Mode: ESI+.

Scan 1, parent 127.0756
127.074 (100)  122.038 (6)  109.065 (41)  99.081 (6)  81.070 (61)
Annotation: Ion C7H11O2+, likely [M+H]+ of C7H10O2; structure open. Elutes at 0.6 min.
Fragment ions: m/z 81.070 C6H9+ (loss of CH2O2); m/z 99.081 C6H11O+ (loss of CO); m/z 109.065 C7H9O+ (loss of H2O); m/z 127.074 C7H11O2+ (precursor)
Chance of each structure for C7H10O2 [M+H]+: CC1CC(C)C(=O)C1=O 30%; 1-Cyclohexene-1-carboxylic acid, O=C(O)C1=CCCCC1 11%; 3,4-Dimethyl-1,2-cyclopentanedione, CC1CC(=O)C(=O)C1C 5%; 3-Methyl-1,2-cyclohexanedione, CC1CCCC(=O)C1=O 5%; 3,3-dimethylcyclopentane-1,2-dione, CC1(C)CCC(=O)C1=O 3%; none of these 46%

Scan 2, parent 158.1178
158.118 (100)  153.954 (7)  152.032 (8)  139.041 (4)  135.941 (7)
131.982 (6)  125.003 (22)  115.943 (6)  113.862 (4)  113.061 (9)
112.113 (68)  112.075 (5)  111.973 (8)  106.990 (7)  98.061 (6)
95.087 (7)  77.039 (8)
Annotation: Ion formula C8H16NO2+; adduct and structure open. Elutes at 0.8 min.
Fragment ions: m/z 77.039 C6H5+ (loss of C2H11NO2); m/z 98.061 C5H8NO+ (loss of C3H8O); m/z 112.075 C6H10NO+ (loss of C2H6O); m/z 112.113 C7H14N+ (loss of CH2O2); m/z 158.118 C8H16NO2+ (precursor)

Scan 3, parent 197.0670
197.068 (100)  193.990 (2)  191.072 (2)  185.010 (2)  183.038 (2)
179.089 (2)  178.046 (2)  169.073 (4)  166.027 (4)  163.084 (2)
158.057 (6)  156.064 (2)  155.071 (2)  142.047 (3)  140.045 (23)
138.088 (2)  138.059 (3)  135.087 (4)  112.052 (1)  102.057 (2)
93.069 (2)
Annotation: Ion C7H9N4O3+, likely [M+H]+ of C7H8N4O3; structure open. Elutes at 1.1 min.
Fragment ions: m/z 140.045 C5H6N3O2+ (loss of C2H3NO); m/z 158.057 C5H8N3O3+ (loss of C2HN); m/z 197.068 C7H9N4O3+ (precursor)
Chance of each structure for C7H8N4O3 [M+H]+: 1,9-dimethyluric acid, Cn1c(=O)[nH]c2c([nH]c(=O)n2C)c1=O 30%; 1,7-dimethyluric acid, Cn1c(=O)[nH]c2[nH]c(=O)n(C)c2c1=O 30%; 1,3-dimethyluric acid, Cn1c(=O)c2[nH]c(=O)[nH]c2n(C)c1=O 3%; none of these 37%

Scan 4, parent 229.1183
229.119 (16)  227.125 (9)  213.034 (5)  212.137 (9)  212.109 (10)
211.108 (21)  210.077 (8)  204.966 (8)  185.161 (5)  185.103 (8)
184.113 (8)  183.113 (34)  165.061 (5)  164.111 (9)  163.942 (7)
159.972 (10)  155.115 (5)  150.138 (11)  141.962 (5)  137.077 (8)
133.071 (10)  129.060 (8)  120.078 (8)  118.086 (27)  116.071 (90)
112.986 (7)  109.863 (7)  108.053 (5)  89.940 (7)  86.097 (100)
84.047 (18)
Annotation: Ion formula C10H17N2O4+; adduct and structure open. Elutes at 1.1 min.
Fragment ions: m/z 86.097 C5H12N+; m/z 116.071 C5H10NO2+; m/z 118.086 C5H12NO2+; m/z 183.113 C9H15N2O2+ (loss of CH2O2); m/z 211.108 C10H15N2O3+ (loss of H2O); m/z 229.119 C10H17N2O4+ (precursor)

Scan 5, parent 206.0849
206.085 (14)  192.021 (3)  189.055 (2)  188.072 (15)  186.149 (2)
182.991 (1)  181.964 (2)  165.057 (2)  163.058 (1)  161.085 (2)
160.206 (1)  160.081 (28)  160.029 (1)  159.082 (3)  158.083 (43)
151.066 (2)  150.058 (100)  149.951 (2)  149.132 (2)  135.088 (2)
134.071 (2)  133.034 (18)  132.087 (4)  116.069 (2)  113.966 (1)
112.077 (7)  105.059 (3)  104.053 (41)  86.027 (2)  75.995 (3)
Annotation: [M+H]+ of C8H15NO3S; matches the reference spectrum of CCC(=O)NC(CCSC)C(=O)O. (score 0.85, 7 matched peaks). Elutes at 2.1 min.
Fragment ions: m/z 104.053 C4H10NS+; m/z 150.058 C5H12NO2S+ from *NC(CCSC)C(=O)O; m/z 206.085 C8H16NO3S+ (precursor)

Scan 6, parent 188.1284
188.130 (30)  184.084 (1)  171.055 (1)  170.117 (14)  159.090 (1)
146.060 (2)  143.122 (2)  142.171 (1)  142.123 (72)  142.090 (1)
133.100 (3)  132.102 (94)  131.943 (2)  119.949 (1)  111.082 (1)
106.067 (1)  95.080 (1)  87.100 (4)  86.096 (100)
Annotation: Ion C9H18NO3+, likely [M+H]+ of C9H17NO3; structure open. Elutes at 2.8 min.
Fragment ions: m/z 86.096 C5H12N+; m/z 132.102 C6H14NO2+ (loss of C3H4O); m/z 142.123 C8H16NO+ (loss of CH2O2); m/z 170.117 C9H16NO2+ (loss of H2O); m/z 188.130 C9H18NO3+ (precursor)
Chance of each structure for C9H17NO3 [M+H]+: 4-methyl-2-(propanoylamino)pentanoic acid, CCC(=O)NC(CC(C)C)C(=O)O 21%; none of these 79%

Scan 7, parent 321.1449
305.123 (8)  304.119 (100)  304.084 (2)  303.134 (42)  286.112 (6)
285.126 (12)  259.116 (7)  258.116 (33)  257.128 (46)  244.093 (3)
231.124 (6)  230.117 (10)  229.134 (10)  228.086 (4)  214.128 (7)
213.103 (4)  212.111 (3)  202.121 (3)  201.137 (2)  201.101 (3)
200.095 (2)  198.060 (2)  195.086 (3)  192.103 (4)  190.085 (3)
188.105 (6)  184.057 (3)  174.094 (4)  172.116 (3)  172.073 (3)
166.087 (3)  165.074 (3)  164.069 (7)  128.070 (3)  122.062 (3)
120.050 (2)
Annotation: Ion formula C16H21N2O5+; adduct and structure open. Elutes at 3.1 min.
Fragment ions: m/z 229.134 C14H17N2O+ (loss of C2H4O4); m/z 230.117 C14H16NO2+ (loss of C2H5NO3); m/z 257.128 C15H17N2O2+ (loss of CH2O2 + H2O); m/z 303.134 C16H19N2O4+ (loss of H2O); m/z 304.119 C16H18NO5+ (loss of NH3)

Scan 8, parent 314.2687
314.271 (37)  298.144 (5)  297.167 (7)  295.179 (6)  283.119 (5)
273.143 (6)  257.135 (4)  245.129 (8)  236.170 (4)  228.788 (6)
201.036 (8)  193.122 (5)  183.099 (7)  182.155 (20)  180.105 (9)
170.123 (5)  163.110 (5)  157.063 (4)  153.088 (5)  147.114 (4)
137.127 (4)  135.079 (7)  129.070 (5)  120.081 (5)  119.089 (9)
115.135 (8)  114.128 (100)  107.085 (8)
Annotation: Ion formula C18H36NO3+; adduct and structure open. Elutes at 4.3 min.
Fragment ions: m/z 107.085 C8H11+; m/z 114.128 C7H16N+; m/z 120.081 C8H10N+; m/z 129.070 C10H9+; m/z 314.271 C18H36NO3+ (precursor)

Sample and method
Species: Homo sapiens
Instrument: maXis
Study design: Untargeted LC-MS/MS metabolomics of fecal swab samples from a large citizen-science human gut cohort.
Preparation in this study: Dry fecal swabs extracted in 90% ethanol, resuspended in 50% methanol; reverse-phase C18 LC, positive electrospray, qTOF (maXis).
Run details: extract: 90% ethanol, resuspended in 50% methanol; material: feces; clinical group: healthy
Data set: AmericanGut3K dataset
Accession: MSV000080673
